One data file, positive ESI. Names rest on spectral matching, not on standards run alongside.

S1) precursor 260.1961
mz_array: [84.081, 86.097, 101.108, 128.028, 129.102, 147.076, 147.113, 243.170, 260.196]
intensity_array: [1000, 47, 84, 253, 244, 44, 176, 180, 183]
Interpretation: Putatively H-Lys-Leu-OH (C12H25N3O3, [M+H]+): CC(C)CC(NC(=O)C(N)CCCCN)C(=O)O The isomer Lysyl-Isoleucine (CCC(C)C(NC(=O)C(N)CCCCN)C(=O)O) fits about as well. Eluted at 226 s.
Peak formulas, by exact mass: 84.081 C5H10N+ (loss of C7H16N2O3); 86.097 C5H12N+ (loss of C7H14N2O3); 101.108 C5H13N2+ (loss of C7H13NO3); 129.102 C6H13N2O+ (loss of C6H13NO2); 147.076 C5H11N2O3+ (loss of C7H15N); 147.113 C6H15N2O2+ (loss of C6H11NO); 243.170 C12H23N2O3+ (loss of NH3); 260.196 precursor

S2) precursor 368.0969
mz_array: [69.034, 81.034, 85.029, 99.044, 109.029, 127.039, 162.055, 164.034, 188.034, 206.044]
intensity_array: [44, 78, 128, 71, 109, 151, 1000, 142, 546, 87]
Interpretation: The ion is C16H18NO9+. Eluted at 211 s.
Peak formulas, by exact mass: 69.034 C4H5O+; 81.034 C5H5O+; 85.029 C4H5O2+; 99.044 C5H7O2+; 109.029 C6H5O2+; 127.039 C6H7O3+; 162.055 C9H8NO2+; 164.034 C8H6NO3+; 188.034 C10H6NO3+ (loss of C6H12O6); 206.044 C10H8NO4+ (loss of C6H10O5)

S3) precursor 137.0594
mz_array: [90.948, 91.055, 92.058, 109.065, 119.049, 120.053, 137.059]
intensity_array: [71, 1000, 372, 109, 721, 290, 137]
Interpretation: [M+H]+ of Phenylacetic acid (C8H8O2); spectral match. O=C(O)Cc1ccccc1. Eluted at 217 s.
Peak formulas, by exact mass: 91.055 C7H7+ benzyl/tropylium; 109.065 C7H9O+ (loss of CO); 119.049 C8H7O+ (loss of H2O); 137.059 precursor

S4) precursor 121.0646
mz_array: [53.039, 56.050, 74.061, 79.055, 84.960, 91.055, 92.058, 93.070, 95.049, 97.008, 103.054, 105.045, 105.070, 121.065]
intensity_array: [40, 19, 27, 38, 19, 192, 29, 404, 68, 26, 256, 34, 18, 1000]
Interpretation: The ion is C8H9O+. Eluted at 226 s.
Peak formulas, by exact mass: 53.039 C4H5+ (loss of C4H4O); 79.055 C6H7+ (loss of C2H2O); 91.055 C7H7+ (loss of CH2O); 93.070 C7H9+ (loss of CO); 95.049 C6H7O+ (loss of C2H2); 103.054 C8H7+ (loss of H2O); 121.065 precursor

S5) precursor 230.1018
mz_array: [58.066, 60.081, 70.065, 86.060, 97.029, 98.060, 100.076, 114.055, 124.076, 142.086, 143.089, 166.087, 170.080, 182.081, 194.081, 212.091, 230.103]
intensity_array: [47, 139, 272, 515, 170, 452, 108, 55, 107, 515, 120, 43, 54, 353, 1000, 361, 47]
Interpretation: Tentative composition C10H16NO5+. Eluted at 222 s.
Peak formulas, by exact mass: 58.066 C3H8N+ (loss of C7H8O5); 60.081 C3H10N+ (loss of C7H6O5); 70.065 C4H8N+ (loss of C6H8O5); 86.060 C4H8NO+ (loss of C6H8O4); 97.029 C5H5O2+ (loss of C5H11NO3); 98.060 C5H8NO+ (loss of C5H8O4); 100.076 C5H10NO+ (loss of C5H6O4); 114.055 C5H8NO2+ (loss of C5H8O3); 124.076 C7H10NO+ (loss of C3H6O4); 142.086 C7H12NO2+ (loss of C3H4O3); 166.087 C9H12NO2+ (loss of CH2O2 + H2O); 170.080 C8H12NO3+ (loss of C2H4O2); 182.081 C9H12NO3+ (loss of CH4O2); 194.081 C10H12NO3+ (loss of 2 H2O); 212.091 C10H14NO4+ (loss of H2O); 230.103 precursor

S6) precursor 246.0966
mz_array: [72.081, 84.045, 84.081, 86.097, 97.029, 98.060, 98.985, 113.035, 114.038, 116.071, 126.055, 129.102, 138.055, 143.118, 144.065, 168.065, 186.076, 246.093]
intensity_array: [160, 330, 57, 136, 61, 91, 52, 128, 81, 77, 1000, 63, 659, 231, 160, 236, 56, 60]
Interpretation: Tentative composition C10H16NO6+. Eluted at 211 s.
Peak formulas, by exact mass: 72.081 C4H10N+ (loss of C6H6O6); 84.045 C4H6NO+ (loss of C6H10O5); 84.081 C5H10N+ (loss of C5H6O6); 86.097 C5H12N+ (loss of C5H4O6); 97.029 C5H5O2+ (loss of C5H11NO4); 98.060 C5H8NO+ (loss of C5H8O5); 116.071 C5H10NO2+ (loss of C5H6O4); 126.055 C6H8NO2+ (loss of C4H8O4); 138.055 C7H8NO2+ (loss of C3H8O4); 144.065 C6H10NO3+ (loss of C4H6O3); 168.065 C8H10NO3+ (loss of C2H6O3); 186.076 C8H12NO4+ (loss of C2H4O2)

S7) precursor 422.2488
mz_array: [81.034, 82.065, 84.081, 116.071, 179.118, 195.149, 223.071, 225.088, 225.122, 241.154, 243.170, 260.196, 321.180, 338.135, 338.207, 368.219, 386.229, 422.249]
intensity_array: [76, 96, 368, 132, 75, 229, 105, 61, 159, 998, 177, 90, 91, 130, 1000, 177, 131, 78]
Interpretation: Likely formula C18H35N3O8 ([M+H]+, ion C18H36N3O8+). Likely class: Carboxylic acids and derivatives. Eluted at 219 s.
Peak formulas, by exact mass: 81.034 C5H5O+; 82.065 C5H8N+; 84.081 C5H10N+; 116.071 C5H10NO2+; 179.118 C10H15N2O+; 195.149 C11H19N2O+; 223.071 C10H11N2O4+ (loss of C8H25NO4); 225.122 C11H17N2O3+ (loss of C7H19NO5); 241.154 C12H21N2O3+ (loss of C6H15NO5); 243.170 C12H23N2O3+ (loss of C6H13NO5); 260.196 C12H26N3O3+ (loss of C6H10O5); 321.180 C17H25N2O4+ (loss of CH11NO4); 338.207 C17H28N3O4+ (loss of CH8O4); 368.219 C18H30N3O5+ (loss of 3 H2O); 386.229 C18H32N3O6+ (loss of 2 H2O); 422.249 precursor

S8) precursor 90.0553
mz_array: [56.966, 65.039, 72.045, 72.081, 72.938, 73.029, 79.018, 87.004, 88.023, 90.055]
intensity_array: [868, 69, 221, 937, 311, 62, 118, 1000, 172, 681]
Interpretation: Not annotated. Eluted at 214 s.

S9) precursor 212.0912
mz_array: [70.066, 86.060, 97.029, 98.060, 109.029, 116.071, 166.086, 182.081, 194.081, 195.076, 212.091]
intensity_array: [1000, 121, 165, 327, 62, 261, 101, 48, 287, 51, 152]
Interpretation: The ion is C10H14NO4+. Eluted at 229 s.
Peak formulas, by exact mass: 70.066 C4H8N+ (loss of C6H6O4); 86.060 C4H8NO+ (loss of C6H6O3); 97.029 C5H5O2+ (loss of C5H9NO2); 98.060 C5H8NO+ (loss of C5H6O3); 109.029 C6H5O2+ (loss of C4H9NO2); 116.071 C5H10NO2+ (loss of C5H4O2); 166.086 C9H12NO2+ (loss of CH2O2); 182.081 C9H12NO3+ (loss of CH2O); 194.081 C10H12NO3+ (loss of H2O); 212.091 precursor

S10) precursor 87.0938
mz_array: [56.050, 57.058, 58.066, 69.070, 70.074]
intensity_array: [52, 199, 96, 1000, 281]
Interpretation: Unassigned. Eluted at 227 s.

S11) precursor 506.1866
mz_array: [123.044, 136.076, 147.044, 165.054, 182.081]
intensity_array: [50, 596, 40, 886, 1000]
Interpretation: The ion is C21H32NO13+. Eluted at 220 s.
Peak formulas, by exact mass: 123.044 C7H7O2+; 136.076 C8H10NO+; 147.044 C9H7O2+; 165.054 C9H9O3+; 182.081 C9H12NO3+

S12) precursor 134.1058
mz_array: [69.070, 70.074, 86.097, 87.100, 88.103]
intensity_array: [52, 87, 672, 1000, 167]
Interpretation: No annotation. Eluted at 224 s.

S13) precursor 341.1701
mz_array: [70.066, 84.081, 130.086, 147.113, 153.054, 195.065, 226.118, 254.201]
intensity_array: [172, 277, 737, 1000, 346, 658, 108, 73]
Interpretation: Likely formula C16H24N2O6 ([M+H]+, ion C16H25N2O6+). Likely class: Carboxylic acids and derivatives. Eluted at 216 s.
Peak formulas, by exact mass: 70.066 C4H8N+; 84.081 C5H10N+; 130.086 C6H12NO2+; 147.113 C6H15N2O2+ (loss of C10H10O4); 153.054 C8H9O3+ (loss of C8H16N2O3); 195.065 C10H11O4+ (loss of C6H14N2O2)

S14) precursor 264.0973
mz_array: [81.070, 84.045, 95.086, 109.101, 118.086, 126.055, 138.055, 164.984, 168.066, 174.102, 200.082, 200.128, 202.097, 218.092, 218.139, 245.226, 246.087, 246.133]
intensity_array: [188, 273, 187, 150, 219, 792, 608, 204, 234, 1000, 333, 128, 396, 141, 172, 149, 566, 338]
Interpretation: Likely formula C12H13N3O4 ([M+H]+, ion C12H14N3O4+). Eluted at 208 s.
Peak formulas, by exact mass: 81.070 C6H9+ (loss of C6H5N3O4); 84.045 C4H6NO+ (loss of C8H8N2O3); 95.086 C7H11+ (loss of C5H3N3O4); 126.055 C6H8NO2+ (loss of C6H6N2O2); 138.055 C7H8NO2+ (loss of C5H6N2O2); 168.066 C8H10NO3+ (loss of C4H4N2O); 174.102 C10H12N3+ (loss of C2H2O4); 200.082 C11H10N3O+ (loss of CH2O2 + H2O); 202.097 C11H12N3O+ (loss of CH2O3); 218.092 C11H12N3O2+ (loss of CH2O2); 246.087 C12H12N3O3+ (loss of H2O)

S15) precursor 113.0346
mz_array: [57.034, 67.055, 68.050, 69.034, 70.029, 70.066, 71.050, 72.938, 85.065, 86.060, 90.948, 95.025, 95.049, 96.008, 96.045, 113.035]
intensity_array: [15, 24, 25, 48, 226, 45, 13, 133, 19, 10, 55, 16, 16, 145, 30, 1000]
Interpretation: Likely formula C4H4N2O2 ([M+H]+, ion C4H5N2O2+). Eluted at 222 s.
Peak formulas, by exact mass: 57.034 C3H5O+ (loss of CN2O); 70.029 C3H4NO+ (loss of HNCO); 95.025 C4H3N2O+ (loss of H2O); 96.008 C4H2NO2+ (loss of NH3); 113.035 precursor
Ranked candidates for C4H4N2O2 [M+H]+: Uracil, O=c1cc[nH]c(=O)[nH]1 (0.42); none of these (0.58)

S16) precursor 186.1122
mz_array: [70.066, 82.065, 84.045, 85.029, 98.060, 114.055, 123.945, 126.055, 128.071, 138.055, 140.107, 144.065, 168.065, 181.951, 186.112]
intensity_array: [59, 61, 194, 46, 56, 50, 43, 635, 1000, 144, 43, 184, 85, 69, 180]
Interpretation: The ion is C9H16NO3+. Eluted at 218 s.
Peak formulas, by exact mass: 70.066 C4H8N+ (loss of C5H8O3); 82.065 C5H8N+ (loss of C4H8O3); 84.045 C4H6NO+ (loss of C5H10O2); 85.029 C4H5O2+ (loss of C5H11NO); 98.060 C5H8NO+ (loss of C4H8O2); 114.055 C5H8NO2+ (loss of C4H8O); 126.055 C6H8NO2+ (loss of C3H8O); 128.071 C6H10NO2+ (loss of C3H6O); 138.055 C7H8NO2+ (loss of C2H8O); 140.107 C8H14NO+ (loss of CH2O2); 144.065 C6H10NO3+ (loss of C3H6); 186.112 precursor

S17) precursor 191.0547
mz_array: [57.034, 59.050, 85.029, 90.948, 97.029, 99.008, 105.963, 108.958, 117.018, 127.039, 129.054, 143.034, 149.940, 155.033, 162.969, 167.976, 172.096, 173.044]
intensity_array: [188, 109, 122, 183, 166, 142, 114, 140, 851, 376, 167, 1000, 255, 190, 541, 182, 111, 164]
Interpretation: The ion is C7H11O6+. Eluted at 215 s.
Peak formulas, by exact mass: 57.034 C3H5O+ (loss of C4H6O5); 59.050 C3H7O+ (loss of C4H4O5); 85.029 C4H5O2+ (loss of C3H6O4); 97.029 C5H5O2+ (loss of C2H6O4); 99.008 C4H3O3+ (loss of C3H8O3); 117.018 C4H5O4+ (loss of C3H6O2); 127.039 C6H7O3+ (loss of CH2O2 + H2O); 129.054 C6H9O3+ (loss of CH2O3); 143.034 C6H7O4+ (loss of CH4O2); 155.033 C7H7O4+ (loss of 2 H2O); 173.044 C7H9O5+ (loss of H2O)
Ranked candidates for C7H10O6 [M+H]+: COC1=C(O)C(=O)OC1C(O)CO (0.08); 2-O-methylascorbic acid, COC1=C(O)C(C(O)CO)OC1=O (0.08); none of these (0.84)

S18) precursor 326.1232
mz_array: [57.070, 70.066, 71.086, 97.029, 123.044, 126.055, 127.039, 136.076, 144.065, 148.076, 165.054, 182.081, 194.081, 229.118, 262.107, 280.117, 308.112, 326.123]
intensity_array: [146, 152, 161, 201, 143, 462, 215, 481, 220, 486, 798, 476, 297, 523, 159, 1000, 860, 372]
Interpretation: The ion is C15H20NO7+. Likely class: Carboxylic acids and derivatives. Eluted at 217 s.
Peak formulas, by exact mass: 57.070 C4H9+; 70.066 C4H8N+; 71.086 C5H11+; 97.029 C5H5O2+; 123.044 C7H7O2+; 126.055 C6H8NO2+; 127.039 C6H7O3+ (loss of C9H13NO4); 136.076 C8H10NO+ (loss of C7H10O6); 144.065 C6H10NO3+ (loss of C9H10O4); 148.076 C9H10NO+ (loss of C6H10O6); 165.054 C9H9O3+ (loss of C6H11NO4); 182.081 C9H12NO3+ (loss of C6H8O4); 194.081 C10H12NO3+ (loss of C5H8O4); 262.107 C14H16NO4+ (loss of CH2O2 + H2O); 280.117 C14H18NO5+ (loss of CH2O2); 308.112 C15H18NO6+ (loss of H2O); 326.123 precursor

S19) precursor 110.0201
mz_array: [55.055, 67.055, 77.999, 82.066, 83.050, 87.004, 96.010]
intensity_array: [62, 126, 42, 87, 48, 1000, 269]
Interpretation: Not annotated. Eluted at 230 s.

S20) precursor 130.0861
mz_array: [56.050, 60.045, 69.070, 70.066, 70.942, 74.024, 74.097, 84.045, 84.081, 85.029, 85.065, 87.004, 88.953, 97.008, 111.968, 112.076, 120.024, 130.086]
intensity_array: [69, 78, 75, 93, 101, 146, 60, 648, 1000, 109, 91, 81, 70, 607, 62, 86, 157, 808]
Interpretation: The ion is C6H12NO2+. Eluted at 212 s.
Peak formulas, by exact mass: 56.050 C3H6N+ (loss of C3H6O2); 60.045 C2H6NO+ (loss of C4H6O); 69.070 C5H9+ (loss of CH3NO2); 70.066 C4H8N+ (loss of C2H4O2); 74.024 C2H4NO2+ (loss of C4H8); 74.097 C4H12N+ (loss of C2O2); 84.045 C4H6NO+ (loss of C2H6O); 84.081 C5H10N+ (loss of CH2O2); 85.029 C4H5O2+ (loss of C2H7N); 85.065 C5H9O+ (loss of CH3NO); 112.076 C6H10NO+ (loss of H2O); 130.086 precursor
Ranked candidates for C6H11NO2 [M+H]+: Pipecolic acid, O=C(O)C1CCCCN1 (0.16); 2-iminohexanoic acid, CCCCC(=N)C(=O)O (0.04); 2-imino-3-methylpentanoic acid, CCC(C)C(=N)C(=O)O (0.03); none of these (0.77)

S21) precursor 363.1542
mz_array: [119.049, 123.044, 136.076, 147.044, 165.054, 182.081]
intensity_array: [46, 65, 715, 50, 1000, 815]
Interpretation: The ion is C18H23N2O6+. Eluted at 221 s.
Peak formulas, by exact mass: 119.049 C8H7O+; 123.044 C7H7O2+; 136.076 C8H10NO+; 147.044 C9H7O2+; 165.054 C9H9O3+ (loss of C9H14N2O3); 182.081 C9H12NO3+ (loss of C9H11NO3)

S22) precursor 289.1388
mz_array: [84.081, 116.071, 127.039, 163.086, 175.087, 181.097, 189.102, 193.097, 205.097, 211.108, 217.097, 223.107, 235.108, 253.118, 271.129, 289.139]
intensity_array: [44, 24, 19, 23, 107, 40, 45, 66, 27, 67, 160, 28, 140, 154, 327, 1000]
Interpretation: Likely formula C12H20N2O6 ([M+H]+, ion C12H21N2O6+). Likely class: Diazines. Eluted at 221 s.
Peak formulas, by exact mass: 84.081 C5H10N+; 116.071 C5H10NO2+ (loss of C7H11NO4); 127.039 C6H7O3+ (loss of C6H14N2O3); 163.086 C9H11N2O+ (loss of C3H10O5); 175.087 C10H11N2O+ (loss of C2H10O5); 181.097 C9H13N2O2+ (loss of C3H8O4); 189.102 C11H13N2O+ (loss of CH8O5); 193.097 C10H13N2O2+ (loss of C2H8O4); 205.097 C11H13N2O2+ (loss of CH8O4); 211.108 C10H15N2O3+ (loss of C2H6O3); 217.097 C12H13N2O2+ (loss of H8O4); 223.107 C11H15N2O3+ (loss of CH6O3); 235.108 C12H15N2O3+ (loss of 3 H2O); 253.118 C12H17N2O4+ (loss of 2 H2O); 271.129 C12H19N2O5+ (loss of H2O); 289.139 precursor
Ranked candidates for C12H20N2O6 [M+H]+: 4-[6-(2,3,4-trihydroxybutyl)pyrazin-2-yl]butane-1,2,3-triol, OCC(O)C(O)Cc1cncc(CC(O)C(O)CO)n1 (0.09); 4-[5-(2,3,4-trihydroxybutyl)pyrazin-2-yl]butane-1,2,3-triol, OCC(O)C(O)Cc1cnc(CC(O)C(O)CO)cn1 (in silico) (0.08); 1-[5-(3,4-dihydroxybutyl)pyrazin-2-yl]butane-1,2,3,4-tetrol, OCC(O)CCc1cnc(C(O)C(O)C(O)CO)cn1 (0.04); none of these (0.79)

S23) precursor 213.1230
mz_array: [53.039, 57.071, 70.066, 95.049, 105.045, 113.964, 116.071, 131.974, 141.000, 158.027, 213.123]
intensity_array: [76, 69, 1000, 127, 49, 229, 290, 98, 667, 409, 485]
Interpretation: Likely formula C10H16N2O3 ([M+H]+, ion C10H17N2O3+). Eluted at 207 s.
Peak formulas, by exact mass: 53.039 C4H5+ (loss of C6H12N2O3); 57.071 C4H9+ (loss of C6H8N2O3); 70.066 C4H8N+ (loss of C6H9NO3); 95.049 C6H7O+ (loss of C4H10N2O2); 105.045 C6H5N2+ (loss of C4H12O3); 116.071 C5H10NO2+ (loss of C5H7NO); 213.123 precursor
Ranked candidates for C10H16N2O3 [M+H]+: Pro-Pro, O=C(O)C1CCCN1C(=O)C1CCCN1 (0.29); none of these (0.71)

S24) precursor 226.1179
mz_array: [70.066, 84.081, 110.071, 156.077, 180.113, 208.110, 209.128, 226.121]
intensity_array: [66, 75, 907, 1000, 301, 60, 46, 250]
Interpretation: Likely formula C10H15N3O3 ([M+H]+, ion C10H16N3O3+). Eluted at 229 s.
Peak formulas, by exact mass: 70.066 C4H8N+ (loss of C6H8N2O3); 84.081 C5H10N+ (loss of C5H6N2O3); 110.071 C5H8N3+ (loss of C5H8O3); 156.077 C6H10N3O2+ (loss of C4H6O); 180.113 C9H14N3O+ (loss of CH2O2); 226.121 precursor

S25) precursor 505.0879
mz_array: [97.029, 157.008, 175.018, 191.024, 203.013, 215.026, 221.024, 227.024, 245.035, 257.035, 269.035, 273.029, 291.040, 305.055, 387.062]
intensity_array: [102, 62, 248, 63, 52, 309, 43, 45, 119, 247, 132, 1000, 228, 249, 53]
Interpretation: Not annotated. Eluted at 206 s.

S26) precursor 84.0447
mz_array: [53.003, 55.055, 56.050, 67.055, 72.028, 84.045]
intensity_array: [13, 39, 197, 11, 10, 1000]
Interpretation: No annotation. Eluted at 226 s.

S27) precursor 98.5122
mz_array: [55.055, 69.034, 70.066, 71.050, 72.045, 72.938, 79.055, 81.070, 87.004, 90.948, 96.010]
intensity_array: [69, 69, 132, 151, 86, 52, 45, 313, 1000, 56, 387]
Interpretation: Not annotated. Eluted at 228 s.

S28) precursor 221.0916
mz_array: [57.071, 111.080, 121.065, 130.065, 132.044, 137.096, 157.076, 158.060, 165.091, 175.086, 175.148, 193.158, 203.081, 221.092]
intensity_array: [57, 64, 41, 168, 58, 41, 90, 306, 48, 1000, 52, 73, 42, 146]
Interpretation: Likely formula C11H12N2O3 ([M+H]+, ion C11H13N2O3+). Eluted at 205 s.
Peak formulas, by exact mass: 57.071 C4H9+ (loss of C7H4N2O3); 111.080 C7H11O+ (loss of C4H2N2O2); 121.065 C8H9O+ (loss of C3H4N2O2); 130.065 C9H8N+ (loss of C2H5NO3); 132.044 C8H6NO+ (loss of C3H7NO2); 137.096 C9H13O+ (loss of C2N2O2); 157.076 C10H9N2+ (loss of CH2O2 + H2O); 158.060 C10H8NO+ (loss of CH5NO2); 165.091 C10H13O2+ (loss of CN2O); 175.086 C10H11N2O+ (loss of CH2O2); 203.081 C11H11N2O2+ (loss of H2O); 221.092 precursor
Ranked candidates for C11H12N2O3 [M+H]+: Oxindolylalanine, NC(CC1C(=O)Nc2ccccc21)C(=O)O (0.37); O=C(O)C1CC2c3ccccc3NOC2N1 (0.04); 2-(3-amino-2-oxo-3,4-dihydro-1H-quinolin-4-yl)acetic acid, NC1C(=O)Nc2ccccc2C1CC(=O)O (0.04); O=C(O)C1CC2(O)c3ccccc3NC2N1 (0.03); none of these (0.52)

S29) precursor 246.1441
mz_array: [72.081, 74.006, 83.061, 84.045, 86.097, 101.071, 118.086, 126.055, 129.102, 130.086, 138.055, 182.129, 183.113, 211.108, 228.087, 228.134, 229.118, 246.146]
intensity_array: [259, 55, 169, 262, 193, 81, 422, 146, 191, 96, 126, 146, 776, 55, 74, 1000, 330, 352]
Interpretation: Likely formula C10H19N3O4 ([M+H]+, ion C10H20N3O4+). Eluted at 223 s.
Peak formulas, by exact mass: 72.081 C4H10N+ (loss of C6H10N2O4); 83.061 C4H7N2+ (loss of C6H13NO4); 84.045 C4H6NO+ (loss of C6H14N2O3); 86.097 C5H12N+ (loss of C5H8N2O4); 101.071 C4H9N2O+ (loss of C6H11NO3); 118.086 C5H12NO2+ (loss of C5H8N2O2); 126.055 C6H8NO2+ (loss of C4H12N2O2); 129.102 C6H13N2O+ (loss of C4H7NO3); 130.086 C6H12NO2+ (loss of C4H8N2O2); 138.055 C7H8NO2+ (loss of C3H12N2O2); 182.129 C9H16N3O+ (loss of CH2O2 + H2O); 183.113 C9H15N2O2+ (loss of CH5NO2); 211.108 C10H15N2O3+ (loss of H2O + NH3); 228.134 C10H18N3O3+ (loss of H2O); 229.118 C10H17N2O4+ (loss of NH3); 246.146 precursor
Ranked candidates for C10H19N3O4 [M+H]+: Glutaminyl-Valine, CC(C)C(NC(=O)C(N)CCC(N)=O)C(=O)O (0.45); none of these (0.55)

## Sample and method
Organism: Mus musculus
Treatment: high-fat diet
Data set: The effect of Hyperoside in High-fat Fed mus on Metabolism
